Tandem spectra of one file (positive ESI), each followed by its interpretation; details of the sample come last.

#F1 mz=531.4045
++++ [>50%] | 81.0702 [C6H9+],531.4072 [C33H55O5+ (precursor)],67.0547 [C5H7+],95.0857 [C7H11+],93.0701 [C7H9+]
+++ [15-50%] | 149.1328 [C11H17+],107.0857 [C8H11+],121.1014 [C9H13+],79.0545 [C6H7+],109.1014 [C8H13+],69.0703 [C5H9+],133.1014 [C10H13+],83.0858 [C6H11+],91.0544 [C7H7+],135.1171 [C10H15+],159.1175 [C12H15+]
++ [4-15%] | 123.1168 [C9H15+],119.0856 [C9H11+]
Interpretation: Ion formula C33H55O5+; adduct and structure open. Observed at 7.4 min.

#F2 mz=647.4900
++++ [>50%] | 293.2116 [C18H29O3+]
+++ [15-50%] | 647.4885 [C39H67O7+ (precursor)],337.2744 [C21H37O3+],335.2192,81.0702 [C6H9+],95.0857 [C7H11+],71.0859 [C5H11+],67.0547 [C5H7+],109.1014 [C8H13+],391.2456
++ [4-15%] | 93.0701 [C7H9+],99.0806 [C6H11O+],107.0857 [C8H11+],367.2487 [C21H35O5+],97.1013 [C7H13+],69.0704 [C5H9+],275.2009 [C18H27O2+],119.0859 [C9H11+]
Interpretation: Ion C39H67O7+; neutral C39H66O7, RDBE 7; structure open. Observed at 7.4 min.

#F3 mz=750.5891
++++ [>50%] | 260.2378 [C18H30N+]
+++ [15-50%] | 243.2110 [C18H27+],67.0547 [C5H7+],82.0654 [C5H8N+],95.0858 [C7H11+]
++ [4-15%] | 81.0702 [C6H9+],109.1015 [C8H13+],159.1175 [C12H15+],131.0857 [C10H11+],119.0857 [C9H11+],278.2480 [C18H32NO+],328.3219 [C20H42NO2+],145.1014 [C11H13+],117.0699 [C9H9+],105.0701 [C8H9+],96.0808 [C6H10N+],83.0858 [C6H11+],91.0544 [C7H7+]
Interpretation: Ion formula C44H80NO8+; adduct and structure open. Observed at 7.5 min.

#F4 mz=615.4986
++++ [>50%] | 615.4993 [C39H67O5+ (precursor)],81.0701 [C6H9+],95.0856 [C7H11+]
+++ [15-50%] | 67.0547 [C5H7+],93.0700 [C7H9+],69.0703 [C5H9+],121.1013 [C9H13+],119.0857 [C9H11+],109.1013 [C8H13+],107.0856 [C8H11+],83.0858 [C6H11+],133.1013 [C10H13+],135.1169 [C10H15+],105.0700 [C8H9+],145.1013 [C11H13+],131.0857 [C10H11+],175.1483 [C13H19+],79.0545 [C6H7+]
Interpretation: C39H67O5+; most likely C39H66O5 as [M+H]+. No structure assigned. Likely class: Glycerolipids. Observed at 7.6 min.

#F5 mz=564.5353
++++ [>50%] | 264.2690 [C18H34N+]
++ [4-15%] | 252.2690 [C17H34N+],282.2790 [C18H36NO+]
+ [<4%] | 528.5137,82.0654,95.0861,81.0700,546.5269,121.1012,57.0706,564.5351 [C36H70NO3+ (precursor)],265.2720,71.0857,516.5157
Interpretation: Head-group and chain ions give ceramide: Cer 18:1;O2/18:1, C36H69NO3, [M+H]+. Observed at 7.6 min.

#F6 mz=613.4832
++++ [>50%] | 179.1432 [C12H19O+],81.0701 [C6H9+],277.2166 [C18H29O2+]
+++ [15-50%] | 93.0700 [C7H9+],95.0856 [C7H11+],67.0547 [C5H7+],135.1169 [C10H15+],71.0859 [C5H11+],107.0857 [C8H11+],121.1013 [C9H13+],99.0806 [C6H11O+],79.0545 [C6H7+],613.4833 [C39H65O5+ (precursor)],91.0543 [C7H7+],161.1326 [C12H17+],109.1013 [C8H13+],133.1013 [C10H13+]
++ [4-15%] | 119.0857 [C9H11+]
Interpretation: Ion formula C39H65O5+; adduct and structure open. This ion alone may not settle the call. Observed at 7.6 min.

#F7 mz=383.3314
++++ [>50%] | 109.0650 [C7H9O+],97.0650 [C6H9O+],383.3309 [C27H43O+ (precursor)]
+++ [15-50%] | 81.0701 [C6H9+]
++ [4-15%] | 95.0856 [C7H11+],69.0704 [C5H9+],109.1013 [C8H13+],83.0492 [C5H7O+],123.0805 [C8H11O+],365.3206 [C27H41+],135.1169 [C10H15+],149.1327 [C11H17+],121.1013 [C9H13+],93.0700 [C7H9+],67.0544 [C5H7+],123.1167 [C9H15+]
+ [<4%] | 163.1473,133.1013
Interpretation: Ion formula C27H43O+; adduct and structure open. Observed at 7.6 min.
Ranked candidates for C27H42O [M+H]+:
  CC(C)=CCCC(C)C1CCC2C3CC=C4CC(=O)CCC4(C)C3CCC12C, p=0.30
  CCC(C)C=CC(C)C1CCC2C3CCC4=CC(=O)CCC4(C)C3CCC12C, p=0.06
  other, p=0.64

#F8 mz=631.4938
++++ [>50%] | 277.2166 [C18H29O2+],337.2739 [C21H37O3+]
+++ [15-50%] | 151.1118 [C10H15O+],81.0701 [C6H9+],95.0857 [C7H11+],67.0547 [C5H7+],613.4832 [C39H65O5+],93.0701 [C7H9+],107.0858 [C8H11+],69.0704 [C5H9+],161.1331 [C12H17+],125.0962 [C8H13O+],109.1013 [C8H13+],351.2538 [C21H35O4+],631.4953 [C39H67O6+ (precursor)],133.1012 [C10H13+],147.1172 [C11H15+],149.1328 [C11H17+]
Interpretation: Ion formula C39H67O6+; adduct and structure open. Likely class: Glycerolipids. Observed at 7.7 min.

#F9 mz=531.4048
++++ [>50%] | 165.0912 [C10H13O2+],265.1075 [C14H17O5+]
+++ [15-50%] | 149.0965 [C10H13O+]
++ [4-15%] | 69.0704 [C5H9+],431.3872 [C29H51O2+],97.1012 [C7H13+],83.0859 [C6H11+],71.0859 [C5H11+],57.0704 [C4H9+],153.0913 [C9H13O2+],111.1171 [C8H15+],147.0807 [C10H11O+],101.0234 [C4H5O3+]
+ [<4%] | 85.1013 [C6H13+],531.3970,81.0700 [C6H9+],119.0856,137.0959 [C9H13O+]
Interpretation: [M+H]+ of vitamin e succinate (C33H54O5); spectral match. C(CCC(C)CCCC(C)CCCC(C)C)C1(C)CCc2c(C)c(OC(=O)CCC(=O)O)c(C)c(C)c2O1 The spectrum does not place double bonds or branches. Compound class: Lipids and lipid-like molecules > Prenol lipids. Observed at 7.8 min.

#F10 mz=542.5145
++++ [>50%] | 524.5043 [C33H66NO3+]
+++ [15-50%] | 270.2792 [C17H36NO+],252.2692 [C17H34N+],60.0449 [C2H6NO+],506.4914,95.0855 [C7H11+]
++ [4-15%] | 97.1011 [C7H13+],256.2643 [C16H34NO+],81.0702 [C6H9+],109.1012 [C8H13+],67.0548 [C5H7+],69.0705 [C5H9+],83.0859 [C6H11+],445.9630,542.5167 [C33H68NO4+ (precursor)],240.2718,57.0704 [C4H9+],238.2533 [C16H32N+]
Interpretation: C33H68NO4+; most likely C33H67NO4 as [M+H]+. No structure assigned. Likely class: Sphingolipids. Observed at 7.8 min.

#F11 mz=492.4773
++++ [>50%] | 264.2686 [C18H34N+],236.2374 [C16H30N+]
+++ [15-50%] | 208.2063 [C14H26N+]
++ [4-15%] | 282.2784 [C18H36NO+],492.4801 [C32H62NO2+ (precursor)],252.2693 [C17H34N+],254.2497,82.0655 [C5H8N+],224.2359
+ [<4%] | 67.0544,57.0704,56.0501,51.0625
Interpretation: ceramide; Cer 32:1;O2; C32H63NO3; [M+H-H2O]+. Observed at 8.0 min.

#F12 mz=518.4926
++++ [>50%] | 262.2533 [C18H32N+]
+++ [15-50%] | 264.2684 [C18H34N+],236.2377 [C16H30N+]
++ [4-15%] | 280.2629 [C18H34NO+],250.2532 [C17H32N+],282.2785 [C18H36NO+],518.4885 [C34H64NO2+ (precursor)],91.9069,67.0547 [C5H7+],252.2693 [C17H34N+],82.0656 [C5H8N+]
+ [<4%] | 100.1169,419.8868,75.9932
Interpretation: Level 3: Cer 34:2;O2 | C34H65NO3 | [M+H-H2O]+. Observed at 8.0 min.

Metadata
Organism or sample type: Homo sapiens
Acquired on: Q Exactive
Preparation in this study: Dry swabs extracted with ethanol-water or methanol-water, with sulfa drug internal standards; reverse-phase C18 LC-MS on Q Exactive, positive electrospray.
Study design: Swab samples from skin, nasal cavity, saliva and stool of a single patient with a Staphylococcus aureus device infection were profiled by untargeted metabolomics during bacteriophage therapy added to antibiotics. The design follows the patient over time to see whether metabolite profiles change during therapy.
Extract: ethanol-water (9:1)
Time: day 24
Treatment: bacteriophage therapy with antibiotics
Clinical group: Staphylococcus aureus device infection
Material: feces swab
Method: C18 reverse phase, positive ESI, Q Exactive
Dataset: Bacteriophage
